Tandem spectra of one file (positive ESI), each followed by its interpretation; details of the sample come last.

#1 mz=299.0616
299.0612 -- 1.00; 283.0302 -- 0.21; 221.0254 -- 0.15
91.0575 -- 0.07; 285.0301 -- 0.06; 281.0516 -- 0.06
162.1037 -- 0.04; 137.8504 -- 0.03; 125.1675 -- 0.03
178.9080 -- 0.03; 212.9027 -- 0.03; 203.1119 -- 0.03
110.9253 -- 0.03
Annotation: No confident match or formula. Retention time: 1.0 min.

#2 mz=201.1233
86.0969 -- 1.00 C5H12N+ (loss of C4H5NO3); 60.0451 -- 0.47 C2H6NO+ (loss of C7H11NO2); 173.1285 -- 0.37 C8H17N2O2+ (loss of CO)
201.1232 -- 0.37 precursor; 128.1070 -- 0.17 C7H14NO+ (loss of C2H3NO2); 114.0914 -- 0.11 C6H12NO+ (loss of C3H5NO2)
141.1022 -- 0.10 C7H13N2O+ (loss of C2H4O2); 183.1132 -- 0.10 C9H15N2O2+ (loss of H2O); 87.0557 -- 0.09 C3H7N2O+ (loss of C6H10O2)
156.1016 -- 0.08 C8H14NO2+ (loss of CH3NO); 155.1177 -- 0.08 C8H15N2O+ (loss of CH2O2); 126.0913 -- 0.08 C7H12NO+ (loss of C2H5NO2)
72.0451 -- 0.05 C3H6NO+ (loss of C6H11NO2); 85.0400 -- 0.04
Annotation: Ion C9H17N2O3+, likely [M+H]+ of C9H16N2O3; structure open. Retention time: 1.0 min.
Ranked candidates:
CC(C)CC1N=C(O)C(CO)N=C1O as [M+H]+ (0.30)
Cyclo-(Ile-Ser), CCC(C)C1NC(=O)C(CO)NC1=O as [M+H]+ (0.14)
Serylleucine, CC(C)CC(NC(=O)C(N)CO)C(=O)O as [M+H-H2O]+ (0.05)
not listed (0.51)

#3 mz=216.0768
216.0768 -- 1.00 precursor; 198.0661 -- 0.63 C11H8N3O+ (loss of H2O); 188.1258 -- 0.12
192.9480 -- 0.06; 186.0656 -- 0.05 C10H8N3O+ (loss of CH2O); 115.9031 -- 0.04
102.8500 -- 0.04
Annotation: Ion C11H10N3O2+, likely [M+H]+ of C11H9N3O2; structure open. Retention time: 1.0 min.
Ranked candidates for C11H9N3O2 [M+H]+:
Pirquinozol, O=c1[nH]c2ccccc2c2cc(CO)nn12 (0.30)
not listed (0.70)

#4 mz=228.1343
211.1075 -- 1.00 C10H15N2O3+ (loss of NH3); 169.0971 -- 0.82 C8H13N2O2+ (loss of C2H5NO); 141.1022 -- 0.60 C7H13N2O+ (loss of C3H5NO2)
113.0348 -- 0.39 C4H5N2O2+ (loss of C6H13NO); 113.1075 -- 0.18 C6H13N2+ (loss of C4H5NO3); 85.0402 -- 0.17 C3H5N2O+ (loss of C7H13NO2)
219.2398 -- 0.11; 211.0839 -- 0.03
Annotation: Ion C10H18N3O3+, likely [M+H]+ of C10H17N3O3; structure open. Retention time: 1.0 min.
Ranked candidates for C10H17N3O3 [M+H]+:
Cordycedipeptide A, CCC(C)C1NC(=O)C(CC(N)=O)NC1=O (0.39)
CC(C)CC1NC(=O)C(CC(N)=O)NC1=O (0.20)
not listed (0.41)

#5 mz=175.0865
157.0760 -- 1.00 C10H9N2+ (loss of H2O); 118.0653 -- 0.77 C8H8N+ (loss of C2H3NO); 130.0652 -- 0.46 C9H8N+ (loss of CH3NO)
158.0599 -- 0.26 C10H8NO+ (loss of NH3); 175.0859 -- 0.16 precursor; 127.0860 -- 0.07
82.0654 -- 0.06 C5H8N+ (loss of C5H3NO); 56.0502 -- 0.05 C3H6N+ (loss of C7H5NO); 61.0113 -- 0.05
151.9375 -- 0.04; 76.0142 -- 0.03; 132.0816 -- 0.03
Annotation: Ion C10H11N2O+, likely [M+H]+ of C10H10N2O; structure open. Retention time: 1.0 min.
Ranked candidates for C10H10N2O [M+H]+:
2-amino-1-(1H-indol-3-yl)ethanone, NCC(=O)c1c[nH]c2ccccc12 (0.33)
not listed (0.67)

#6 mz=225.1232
86.0969 -- 1.00 C5H12N+ (loss of C6H5NO3); 84.0449 -- 0.66 C4H6NO+ (loss of C7H11NO2); 197.1282 -- 0.30 C10H17N2O2+ (loss of CO)
129.0660 -- 0.19 C5H9N2O2+ (loss of C6H8O); 221.7572 -- 0.09; 69.0705 -- 0.08 C5H9+ (loss of C6H8N2O3)
225.1230 -- 0.05 precursor; 141.0654 -- 0.04; 86.0603 -- 0.03
79.9643 -- 0.02
Annotation: The ion is C11H17N2O3+. Retention time: 1.0 min.

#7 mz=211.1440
211.1440 -- 1.00 precursor; 86.0969 -- 0.86 C5H12N+ (loss of C6H7NO2); 70.0657 -- 0.62 C4H8N+ (loss of C7H11NO2)
141.1022 -- 0.61 C7H13N2O+ (loss of C4H6O); 113.0348 -- 0.45 C4H5N2O2+ (loss of C7H14); 113.1075 -- 0.40 C6H13N2+ (loss of C5H6O2)
169.0971 -- 0.37 C8H13N2O2+ (loss of C3H6); 85.0401 -- 0.37 C3H5N2O+ (loss of C8H14O); 98.0605 -- 0.25 C5H8NO+ (loss of C6H11NO)
183.1491 -- 0.20 C10H19N2O+ (loss of CO); 138.1279 -- 0.13 C9H16N+ (loss of C2H3NO2); 114.0914 -- 0.07 C6H12NO+ (loss of C5H7NO)
155.1543 -- 0.05 C9H19N2+ (loss of C2O2); 154.0734 -- 0.05
Annotation: Ion C11H19N2O2+, likely [M+H]+ of C11H18N2O2; structure open. Class: Carboxylic acids and derivatives. Retention time: 1.0 min.
Ranked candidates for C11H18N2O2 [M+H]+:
Cyclo(proline-leucine), CC(C)CC1NC(=O)C2CCCN2C1=O (0.22)
not listed (0.78)

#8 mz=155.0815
155.0814 -- 1.00 precursor; 127.0867 -- 0.46 C6H11N2O+ (loss of CO); 99.0556 -- 0.34 C4H7N2O+ (loss of C3H4O)
84.0449 -- 0.11 C4H6NO+ (loss of C3H5NO); 127.0504 -- 0.06 C5H7N2O2+ (loss of C2H4); 110.0604 -- 0.04 C6H8NO+ (loss of CH3NO)
71.0610 -- 0.04 C3H7N2+ (loss of C4H4O2); 102.0552 -- 0.03 C4H8NO2+ (loss of C3H3N); 84.0812 -- 0.03 C5H10N+ (loss of C2HNO2)
74.0607 -- 0.02 C3H8NO+ (loss of C4H3NO); 131.9745 -- 0.02; 70.0294 -- 0.02
113.9638 -- 0.02; 58.0659 -- 0.02
Annotation: The ion is C7H11N2O2+. Retention time: 1.0 min.

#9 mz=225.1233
86.0969 -- 1.00 C5H12N+ (loss of C6H5NO3); 84.0449 -- 0.58 C4H6NO+ (loss of C7H11NO2); 197.1284 -- 0.24 C10H17N2O2+ (loss of CO)
129.0661 -- 0.08 C5H9N2O2+ (loss of C6H8O); 225.1235 -- 0.04 precursor; 220.0366 -- 0.04
69.0705 -- 0.04; 141.0657 -- 0.04; 169.1339 -- 0.03
Annotation: The ion is C11H17N2O3+. Retention time: 1.1 min.

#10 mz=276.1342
120.0810 -- 1.00 C8H10N+ (loss of C6H8N2O3); 231.1124 -- 0.38 C13H15N2O2+ (loss of CH3NO); 84.0449 -- 0.25 C4H6NO+ (loss of C10H12N2O2)
259.1078 -- 0.19 C14H15N2O3+ (loss of NH3); 186.0906 -- 0.13 C12H12NO+ (loss of C2H6N2O2); 221.1018 -- 0.07
221.0752 -- 0.07
Annotation: The ion is C14H18N3O3+. Retention time: 1.1 min.
Ranked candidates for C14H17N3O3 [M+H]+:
Cyclo(S-Phe-S-Gln), NC(=O)CCC1NC(=O)C(Cc2ccccc2)NC1=O (0.30)
not listed (0.70)

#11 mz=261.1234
136.0757 -- 1.00 C8H10NO+ tyrosine immonium; 70.0658 -- 0.90 C4H8N+ pyrrolinium (proline/pyrrolidine immonium); 261.1232 -- 0.42 precursor
107.0496 -- 0.39 C7H7O+ hydroxybenzyl; 98.0600 -- 0.25 C5H8NO+ (loss of C9H9NO2); 224.7918 -- 0.15
155.0808 -- 0.09 C7H11N2O2+ (*C1N=C(O)C2CCCN2C1=O); 154.0741 -- 0.08; 84.0444 -- 0.07
113.0710 -- 0.06 C5H9N2O+ (loss of C9H8O2); 120.0810 -- 0.06; 68.0733 -- 0.05
Annotation: Level 2: cyclo(tyrosyl-prolyl) | C14H16N2O3 | [M+H]+ | O=C1C(Cc2ccc(O)cc2)N=C(O)C2CCCN12. Retention time: 1.1 min.

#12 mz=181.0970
121.0649 -- 1.00 C8H9O+ (loss of CH4N2O); 153.1022 -- 0.24 C8H13N2O+ (loss of CO); 70.0657 -- 0.17 C4H8N+ (loss of C5H5NO2)
181.0972 -- 0.15 precursor; 153.1383 -- 0.14; 135.0910 -- 0.05 C8H11N2+ (loss of CH2O2)
93.0702 -- 0.05 C7H9+ (loss of C2H4N2O2); 163.0864 -- 0.04 C9H11N2O+ (loss of H2O); 138.9860 -- 0.03
115.9701 -- 0.03; 96.0811 -- 0.03; 91.0546 -- 0.02
56.0502 -- 0.02; 133.0757 -- 0.02
Annotation: The ion is C9H13N2O2+. Retention time: 1.2 min.

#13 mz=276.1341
120.0809 -- 1.00 C8H10N+ (loss of C6H8N2O3); 231.1126 -- 0.43 C13H15N2O2+ (loss of CH3NO); 84.0449 -- 0.27 C4H6NO+ (loss of C10H12N2O2)
259.1074 -- 0.20 C14H15N2O3+ (loss of NH3); 186.0912 -- 0.11 C12H12NO+ (loss of C2H6N2O2)
Annotation: The ion is C14H18N3O3+. Retention time: 1.2 min.
Ranked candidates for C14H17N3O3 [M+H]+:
Cyclo(S-Phe-S-Gln), NC(=O)CCC1NC(=O)C(Cc2ccccc2)NC1=O (0.30)
not listed (0.70)

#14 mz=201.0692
125.0709 -- 1.00 C6H9N2O+ (loss of C2H4OS); 153.0658 -- 0.62 C7H9N2O2+ (loss of CH4S); 201.0694 -- 0.39 precursor
173.0742 -- 0.15 C7H13N2OS+ (loss of CO); 108.0447 -- 0.15 C6H6NO+ (loss of C2H7NOS); 86.0968 -- 0.15 C5H12N+ (loss of C3HNO2S)
125.0348 -- 0.11 C5H5N2O2+ (loss of C3H8S); 184.0423 -- 0.10 C8H10NO2S+ (loss of NH3); 155.9751 -- 0.10
183.0587 -- 0.10 C8H11N2OS+ (loss of H2O); 177.9562 -- 0.08; 82.0658 -- 0.08 C5H8N+ (loss of C3H5NO2S)
134.0704 -- 0.06; 158.0606 -- 0.06
Annotation: The ion is C8H13N2O2S+. Retention time: 1.3 min.

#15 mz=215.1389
169.1334 -- 1.00 C9H17N2O+ (loss of CH2O2); 187.1231 -- 0.78; 141.1022 -- 0.63 C7H13N2O+ (loss of C3H6O2)
86.0968 -- 0.53 C5H12N+ (loss of C5H7NO3); 197.1285 -- 0.39 C10H17N2O2+ (loss of H2O); 58.0658 -- 0.27 C3H8N+ (loss of C7H11NO3)
74.0970 -- 0.19 C4H12N+ (loss of C6H7NO3); 56.0502 -- 0.19 C3H6N+ (loss of C7H13NO3); 141.1386 -- 0.17 C8H17N2+ (loss of C2H2O3)
215.1389 -- 0.16 precursor; 70.0656 -- 0.14 C4H8N+ (loss of C6H11NO3); 126.1275 -- 0.13 C8H16N+ (loss of C2H3NO3)
113.0709 -- 0.12 C5H9N2O+ (loss of C5H10O2); 114.0915 -- 0.11 C6H12NO+ (loss of C4H7NO2)
Annotation: Ion C10H19N2O3+, likely [M+H]+ of C10H18N2O3; structure open. Retention time: 1.3 min.
Ranked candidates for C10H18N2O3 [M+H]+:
CC(C)CC1NC(=O)C(C(C)O)NC1=O (0.16)
3-butan-2-yl-6-(1-hydroxyethyl)piperazine-2,5-dione, CCC(C)C1NC(=O)C(C(C)O)NC1=O (in silico) (0.10)
not listed (0.74)

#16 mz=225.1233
86.0969 -- 1.00 C5H12N+ (loss of C6H5NO3); 84.0449 -- 0.55 C4H6NO+ (loss of C7H11NO2); 197.1284 -- 0.23 C10H17N2O2+ (loss of CO)
129.0658 -- 0.05 C5H9N2O2+ (loss of C6H8O); 225.1237 -- 0.04 precursor; 141.0659 -- 0.04
Annotation: The ion is C11H17N2O3+. Retention time: 1.3 min.

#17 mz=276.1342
120.0809 -- 1.00 C8H10N+ (loss of C6H8N2O3); 231.1126 -- 0.41 C13H15N2O2+ (loss of CH3NO); 84.0449 -- 0.26 C4H6NO+ (loss of C10H12N2O2)
259.1075 -- 0.22 C14H15N2O3+ (loss of NH3); 186.0911 -- 0.11 C12H12NO+ (loss of C2H6N2O2)
Annotation: The ion is C14H18N3O3+. Retention time: 1.3 min.
Ranked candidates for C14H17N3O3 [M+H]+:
Cyclo(S-Phe-S-Gln), NC(=O)CCC1NC(=O)C(Cc2ccccc2)NC1=O (0.30)
not listed (0.70)

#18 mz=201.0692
125.0711 -- 1.00 C6H9N2O+ (loss of C2H4OS); 201.0692 -- 0.35 precursor; 108.0448 -- 0.22 C6H6NO+ (loss of C2H7NOS)
183.0589 -- 0.13 C8H11N2OS+ (loss of H2O); 153.0656 -- 0.12 C7H9N2O2+ (loss of CH4S); 184.0426 -- 0.12 C8H10NO2S+ (loss of NH3)
82.0657 -- 0.05 C5H8N+ (loss of C3H5NO2S); 173.0746 -- 0.05 C7H13N2OS+ (loss of CO); 155.9754 -- 0.03
125.0360 -- 0.02; 177.9567 -- 0.02; 98.0605 -- 0.02
86.0969 -- 0.02; 173.1293 -- 0.02
Annotation: The ion is C8H13N2O2S+. Retention time: 1.4 min.

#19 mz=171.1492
89.0714 -- 1.00 C3H9N2O+ (loss of C6H10); 72.0450 -- 0.95 C3H6NO+ (loss of C6H13N); 171.1492 -- 0.79 precursor
86.0969 -- 0.29 C5H12N+ (loss of C4H7NO); 83.0860 -- 0.25 C6H11+ (loss of C3H8N2O); 126.0915 -- 0.18 C7H12NO+ (loss of C2H7N)
114.0914 -- 0.16 C6H12NO+ (loss of C3H7N); 55.0549 -- 0.12 C4H7+ (loss of C5H12N2O); 69.0705 -- 0.11 C5H9+ (loss of C4H10N2O)
98.0967 -- 0.11 C6H12N+ (loss of C3H7NO); 72.0815 -- 0.09 C4H10N+ (loss of C5H9NO); 97.0651 -- 0.08 C6H9O+ (loss of C3H10N2)
87.0557 -- 0.07 C3H7N2O+ (loss of C6H12); 143.1179 -- 0.05 C7H15N2O+ (loss of C2H4)
Annotation: Ion C9H19N2O+, likely [M+H]+ of C9H18N2O; structure open. Retention time: 1.4 min.
Ranked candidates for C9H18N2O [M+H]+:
3-Cyclohexyl-1,1-dimethylurea, CN(C)C(=O)NC1CCCCC1 (0.38)
not listed (0.62)

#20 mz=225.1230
86.0968 -- 1.00 C5H12N+ (loss of C6H5NO3); 84.0449 -- 0.68 C4H6NO+ (loss of C7H11NO2); 197.1290 -- 0.30 C10H17N2O2+ (loss of CO)
114.0915 -- 0.11 C6H12NO+ (loss of C5H5NO2); 225.1235 -- 0.09 precursor; 86.0603 -- 0.07 C4H8NO+ (loss of C7H9NO2)
129.0658 -- 0.06 C5H9N2O2+ (loss of C6H8O); 152.1061 -- 0.06 C9H14NO+ (loss of C2H3NO2); 69.0703 -- 0.05 C5H9+ (loss of C6H8N2O3)
97.0651 -- 0.05 C6H9O+ (loss of C5H8N2O2); 207.1139 -- 0.05 C11H15N2O2+ (loss of H2O); 90.0080 -- 0.04
Annotation: The ion is C11H17N2O3+. Class: Carboxylic acids and derivatives. Retention time: 1.4 min.

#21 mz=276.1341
120.0809 -- 1.00 C8H10N+ (loss of C6H8N2O3); 231.1127 -- 0.43 C13H15N2O2+ (loss of CH3NO); 84.0449 -- 0.29 C4H6NO+ (loss of C10H12N2O2)
259.1075 -- 0.23 C14H15N2O3+ (loss of NH3); 186.0913 -- 0.11 C12H12NO+ (loss of C2H6N2O2)
Annotation: The ion is C14H18N3O3+. Retention time: 1.4 min.
Ranked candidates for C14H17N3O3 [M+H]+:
Cyclo(S-Phe-S-Gln), NC(=O)CCC1NC(=O)C(Cc2ccccc2)NC1=O (0.30)
not listed (0.70)

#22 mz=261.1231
70.0657 -- 1.00 C4H8N+ pyrrolinium (proline/pyrrolidine immonium); 136.0756 -- 0.79 C8H10NO+ tyrosine immonium; 107.0494 -- 0.51 C7H7O+ hydroxybenzyl
261.1231 -- 0.45 precursor; 155.0814 -- 0.23 C7H11N2O2+ (*C1N=C(O)C2CCCN2C1=O); 154.0736 -- 0.11 C7H10N2O2+•
233.1283 -- 0.11 C13H17N2O2+ (loss of CO); 98.0604 -- 0.10 C5H8NO+ (loss of C9H9NO2); 147.0440 -- 0.07 C9H7O2+ (loss of C5H10N2O)
113.0712 -- 0.07 C5H9N2O+ (loss of C9H8O2); 188.1070 -- 0.06 C12H14NO+ (loss of C2H3NO2); 119.0492 -- 0.02 C8H7O+ (loss of C6H10N2O2)
Annotation: [M+H]+, C14H16N2O3, O=C1C(Cc2ccc(O)cc2)N=C(O)C2CCCN12, cyclo(tyrosyl-prolyl) [level 2]. Retention time: 1.4 min.

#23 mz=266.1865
221.1648 -- 1.00 C13H21N2O+ (loss of CH3NO); 178.1227 -- 0.26 C11H16NO+ (loss of C3H8N2O); 108.0811 -- 0.14 C7H10N+ (loss of C7H14N2O2)
136.0756 -- 0.12 C8H10NO+ (loss of C6H14N2O); 249.1608 -- 0.09 C14H21N2O2+ (loss of NH3); 224.8036 -- 0.08
86.0971 -- 0.08 C5H12N+ (loss of C9H12N2O2); 223.1442 -- 0.06 C12H19N2O2+ (loss of C2H5N); 138.0650 -- 0.04
Annotation: Ion formula probably C14H24N3O2+. Retention time: 1.5 min.

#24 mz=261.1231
136.0757 -- 1.00 C8H10NO+ tyrosine immonium; 70.0657 -- 0.96 C4H8N+ pyrrolinium (proline/pyrrolidine immonium); 261.1231 -- 0.44 precursor
107.0494 -- 0.39 C7H7O+ hydroxybenzyl; 98.0604 -- 0.23 C5H8NO+ (loss of C9H9NO2); 155.0814 -- 0.20 C7H11N2O2+ (*C1N=C(O)C2CCCN2C1=O)
154.0736 -- 0.10; 233.1281 -- 0.08 C13H17N2O2+ (loss of CO); 147.0441 -- 0.06 C9H7O2+ (loss of C5H10N2O)
113.0711 -- 0.06 C5H9N2O+ (loss of C9H8O2); 119.0493 -- 0.04 C8H7O+ (loss of C6H10N2O2); 188.1069 -- 0.03 C12H14NO+ (loss of C2H3NO2)
Annotation: Putatively cyclo(tyrosyl-prolyl) (C14H16N2O3, [M+H]+): O=C1C(Cc2ccc(O)cc2)N=C(O)C2CCCN12. Retention time: 1.5 min.

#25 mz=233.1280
70.0657 -- 1.00 C4H8N+ (loss of C9H9NO2); 188.1069 -- 0.48 C12H14NO+ (loss of CH3NO); 136.0757 -- 0.38 C8H10NO+ (loss of C5H7NO)
233.1281 -- 0.26 precursor; 121.0649 -- 0.16 C8H9O+ (loss of C5H8N2O); 164.0702 -- 0.10 C9H10NO2+ (loss of C4H7N)
122.0599 -- 0.09 C7H8NO+ (loss of C6H9NO); 147.0439 -- 0.08 C9H7O2+ (loss of C4H10N2); 215.1179 -- 0.07 C13H15N2O+ (loss of H2O)
186.0910 -- 0.05 C12H12NO+ (loss of CH5NO); 119.0492 -- 0.05 C8H7O+ (loss of C5H10N2O); 224.7948 -- 0.04
113.0710 -- 0.04 C5H9N2O+ (loss of C8H8O); 84.0809 -- 0.03
Annotation: The ion is C13H17N2O2+. Retention time: 1.5 min.

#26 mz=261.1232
136.0757 -- 1.00 C8H10NO+ tyrosine immonium; 70.0657 -- 0.89 C4H8N+ pyrrolinium (proline/pyrrolidine immonium); 261.1232 -- 0.39 precursor
107.0494 -- 0.33 C7H7O+ hydroxybenzyl; 98.0604 -- 0.25 C5H8NO+ (loss of C9H9NO2); 155.0814 -- 0.17 C7H11N2O2+ (*C1N=C(O)C2CCCN2C1=O)
154.0737 -- 0.08; 233.1283 -- 0.07 C13H17N2O2+ (loss of CO); 113.0711 -- 0.05 C5H9N2O+ (loss of C9H8O2)
147.0440 -- 0.05 C9H7O2+ (loss of C5H10N2O); 119.0492 -- 0.03 C8H7O+ (loss of C6H10N2O2); 188.1072 -- 0.03 C12H14NO+ (loss of C2H3NO2)
91.0548 -- 0.02
Annotation: [M+H]+, C14H16N2O3, C1CCC2C(O)=NC(Cc3ccc(O)cc3)C(=O)N12, cyclo(tyrosyl-prolyl) [level 2]. Retention time: 1.7 min.

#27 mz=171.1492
89.0714 -- 1.00 C3H9N2O+ (loss of C6H10); 72.0450 -- 1.00 C3H6NO+ (loss of C6H13N); 171.1490 -- 0.81 precursor
83.0860 -- 0.27 C6H11+ (loss of C3H8N2O); 86.0968 -- 0.16 C5H12N+ (loss of C4H7NO); 55.0548 -- 0.11 C4H7+ (loss of C5H12N2O)
126.0917 -- 0.10 C7H12NO+ (loss of C2H7N); 98.0968 -- 0.09 C6H12N+ (loss of C3H7NO); 114.0913 -- 0.07 C6H12NO+ (loss of C3H7N)
72.0813 -- 0.06 C4H10N+ (loss of C5H9NO); 123.0551 -- 0.05; 69.0703 -- 0.05 C5H9+ (loss of C4H10N2O)
107.0494 -- 0.04; 70.0655 -- 0.03
Annotation: Ion C9H19N2O+, likely [M+H]+ of C9H18N2O; structure open. Retention time: 1.7 min.
Ranked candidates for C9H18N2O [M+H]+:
3-Cyclohexyl-1,1-dimethylurea, CN(C)C(=O)NC1CCCCC1 (0.38)
not listed (0.62)

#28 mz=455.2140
70.0657 -- 1.00 C4H8N+; 215.1384 -- 0.58 C10H19N2O3+; 224.8194 -- 0.14
84.0446 -- 0.13 C4H6NO+; 297.0410 -- 0.06; 195.0762 -- 0.06 C9H11N2O3+
Annotation: Ion C20H31N4O8+, likely [M+H]+ of C20H30N4O8; structure open. Retention time: 1.7 min.
Ranked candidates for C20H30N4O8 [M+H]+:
CC(C)C(NC(=O)C1CCCN1C(=O)C(CCC(=O)O)NC(=O)C1CCC(=O)N1)C(=O)O (in silico) (0.20)
not listed (0.80)

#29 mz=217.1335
144.0807 -- 1.00 C10H10N+ (loss of C3H7NO); 121.0649 -- 0.98 C8H9O+ (loss of C5H8N2); 97.0764 -- 0.85 C5H9N2+ (loss of C8H8O)
217.1328 -- 0.70 precursor; 194.9437 -- 0.29; 155.0702 -- 0.28
173.0805 -- 0.17; 111.0439 -- 0.14; 84.0811 -- 0.11 C5H10N+ (loss of C8H7NO)
93.0703 -- 0.09 C7H9+ (loss of C6H8N2O); 101.0603 -- 0.06; 83.0493 -- 0.06 C5H7O+ (loss of C8H10N2)
74.0242 -- 0.05; 193.9442 -- 0.05
Annotation: The ion is C13H17N2O+. Retention time: 1.7 min.

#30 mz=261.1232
136.0757 -- 1.00 C8H10NO+ tyrosine immonium; 70.0657 -- 0.91 C4H8N+ pyrrolinium (proline/pyrrolidine immonium); 261.1232 -- 0.44 precursor
107.0495 -- 0.32 C7H7O+ hydroxybenzyl; 98.0604 -- 0.27 C5H8NO+ (loss of C9H9NO2); 155.0814 -- 0.19 C7H11N2O2+ (*C1N=C(O)C2CCCN2C1=O)
154.0734 -- 0.10; 147.0442 -- 0.06 C9H7O2+ (loss of C5H10N2O); 233.1284 -- 0.06 C13H17N2O2+ (loss of CO)
113.0713 -- 0.06 C5H9N2O+ (loss of C9H8O2); 119.0494 -- 0.04 C8H7O+ (loss of C6H10N2O2); 188.1069 -- 0.03 C12H14NO+ (loss of C2H3NO2)
Annotation: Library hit: cyclo(tyrosyl-prolyl); C14H16N2O3; [M+H]+; O=C1C(Cc2ccc(O)cc2)N=C(O)C2CCCN12. Retention time: 1.8 min.

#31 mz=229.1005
181.0969 -- 1.00 C9H13N2O2+ (loss of CH4S); 125.0710 -- 0.34 C6H9N2O+ (loss of C4H8OS); 153.1021 -- 0.15 C8H13N2O+ (loss of C2H4OS)
229.1003 -- 0.09 precursor; 70.0657 -- 0.06 C4H8N+ (loss of C6H9NO2S); 153.0658 -- 0.03
84.0448 -- 0.03; 104.0531 -- 0.03
Annotation: The ion is C10H17N2O2S+. Retention time: 1.8 min.

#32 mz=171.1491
89.0714 -- 1.00 C3H9N2O+ (loss of C6H10); 72.0450 -- 0.94 C3H6NO+ (loss of C6H13N); 171.1492 -- 0.80 precursor
83.0861 -- 0.25 C6H11+ (loss of C3H8N2O); 86.0969 -- 0.14 C5H12N+ (loss of C4H7NO); 55.0549 -- 0.11 C4H7+ (loss of C5H12N2O)
126.0918 -- 0.09 C7H12NO+ (loss of C2H7N); 69.0705 -- 0.07 C5H9+ (loss of C4H10N2O); 72.0812 -- 0.07 C4H10N+ (loss of C5H9NO)
114.0916 -- 0.06 C6H12NO+ (loss of C3H7N); 98.0967 -- 0.06 C6H12N+ (loss of C3H7NO); 143.1181 -- 0.03
141.9705 -- 0.03; 97.0654 -- 0.03
Annotation: Ion C9H19N2O+, likely [M+H]+ of C9H18N2O; structure open. Retention time: 1.8 min.
Ranked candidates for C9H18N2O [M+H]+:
3-Cyclohexyl-1,1-dimethylurea, CN(C)C(=O)NC1CCCCC1 (0.38)
not listed (0.62)

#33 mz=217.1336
121.0650 -- 1.00 C8H9O+ (loss of C5H8N2); 97.0764 -- 0.87 C5H9N2+ (loss of C8H8O); 217.1332 -- 0.70 precursor
144.0808 -- 0.34 C10H10N+ (loss of C3H7NO); 84.0813 -- 0.19 C5H10N+ (loss of C8H7NO); 155.0699 -- 0.07
173.0807 -- 0.06; 111.0442 -- 0.05; 194.9427 -- 0.05
93.0699 -- 0.04 C7H9+ (loss of C6H8N2O); 103.0541 -- 0.03; 113.0348 -- 0.03
70.0656 -- 0.03; 74.0974 -- 0.02
Annotation: The ion is C13H17N2O+. Retention time: 1.8 min.

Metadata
Organism: Escherichia coli
Acquired on: Q Exactive HF
Study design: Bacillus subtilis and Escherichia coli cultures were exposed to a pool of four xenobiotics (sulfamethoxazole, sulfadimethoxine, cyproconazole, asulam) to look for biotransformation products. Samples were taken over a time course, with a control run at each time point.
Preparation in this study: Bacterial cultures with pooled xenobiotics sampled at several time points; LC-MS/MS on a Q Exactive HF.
Time: time point 5
Method: Q Exactive HF
Dataset: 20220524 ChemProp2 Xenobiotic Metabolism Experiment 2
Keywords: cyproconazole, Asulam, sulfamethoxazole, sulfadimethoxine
